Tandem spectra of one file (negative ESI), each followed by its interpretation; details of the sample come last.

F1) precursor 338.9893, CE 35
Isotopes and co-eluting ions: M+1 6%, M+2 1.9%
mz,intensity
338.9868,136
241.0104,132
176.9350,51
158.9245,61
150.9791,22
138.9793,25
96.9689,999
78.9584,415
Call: Likely formula C6H14O12P2 ([M-H]-, ion C6H13O12P2-). Class: Organooxygen compounds. tR 3.9 min.
Peaks:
- 338.9868: precursor
- 241.0104: C6H10O8P-
- 96.9689: H2O4P-
- 78.9584: O3P-
Possible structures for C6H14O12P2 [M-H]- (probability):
- Fosfructose, O=P(O)(O)OCC1OC(O)(COP(=O)(O)O)C(O)C1O, p=30%
- 1,6-di-O-phosphono-fructose, O=C(COP(=O)(O)O)C(O)C(O)C(O)COP(=O)(O)O, p=14%
- Fructose 2,6-bisphosphate, O=P(O)(O)OCC1OC(CO)(OP(=O)(O)O)C(O)C1O, p=13%
- none of these, p=43%

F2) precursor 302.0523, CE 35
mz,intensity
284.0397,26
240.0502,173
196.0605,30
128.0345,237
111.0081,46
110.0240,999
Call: Likely formula C11H13NO9 ([M-H]-, ion C11H12NO9-). Class: Carboxylic acids and derivatives. tR 4.0 min.
Peaks:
- 240.0502: C10H10NO6-
- 128.0345: C5H6NO3-
- 111.0081: C5H3O3-
- 110.0240: C5H4NO2-
Possible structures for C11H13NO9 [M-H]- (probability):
- O=C(O)CCC(C(=O)O)N1C(=O)CC(O)(CC(=O)O)C1=O, p=12%
- O=C(O)C=C(CC(=O)NC(CCC(=O)O)C(=O)O)C(=O)O (in silico), p=11%
- none of these, p=77%

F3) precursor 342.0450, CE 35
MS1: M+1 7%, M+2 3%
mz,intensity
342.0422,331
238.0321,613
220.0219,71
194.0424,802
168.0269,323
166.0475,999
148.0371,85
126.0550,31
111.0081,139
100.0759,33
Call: Likely formula C11H15NO10 ([M+Na-2H]-, ion C11H13NNaO10-). Class: Carboxylic acids and derivatives. This ion alone may not settle the call. tR 4.0 min.
Peaks:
- 342.0422: precursor
- 238.0321: C8H9NNaO6-
- 220.0219: C8H7NNaO5-
- 194.0424: C7H9NNaO4-
- 168.0269: C5H7NNaO4-
- 166.0475: C6H9NNaO3-
- 148.0371: C6H7NNaO2-
- 111.0081: C5H3O3-

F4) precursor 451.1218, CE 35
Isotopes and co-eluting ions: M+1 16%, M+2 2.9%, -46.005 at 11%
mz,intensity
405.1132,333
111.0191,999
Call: Composition C16H23N2O13-; not identified further. Class: Pyrimidine nucleosides. tR 4.0 min.
Peaks:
- 405.1132: C15H21N2O11-
- 111.0191: C4H3N2O2-

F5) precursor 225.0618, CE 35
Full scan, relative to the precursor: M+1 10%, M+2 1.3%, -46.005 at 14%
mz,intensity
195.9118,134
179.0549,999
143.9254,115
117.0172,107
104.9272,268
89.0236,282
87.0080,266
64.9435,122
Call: Composition C7H13O8-; not identified further. tR 3.9 min.
Peaks:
- 179.0549: C6H11O6-
- 89.0236: C3H5O3-
- 87.0080: C3H3O3-

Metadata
Species: Homo sapiens
MS platform: Thermo Fusion Tribrid Orbitrap
Preparation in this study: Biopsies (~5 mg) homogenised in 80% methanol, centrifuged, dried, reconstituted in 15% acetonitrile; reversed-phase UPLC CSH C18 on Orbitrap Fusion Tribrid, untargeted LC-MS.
Material: colon biopsy
Treatment: none (non-IBD control)
Clinical group: non-IBD control
Run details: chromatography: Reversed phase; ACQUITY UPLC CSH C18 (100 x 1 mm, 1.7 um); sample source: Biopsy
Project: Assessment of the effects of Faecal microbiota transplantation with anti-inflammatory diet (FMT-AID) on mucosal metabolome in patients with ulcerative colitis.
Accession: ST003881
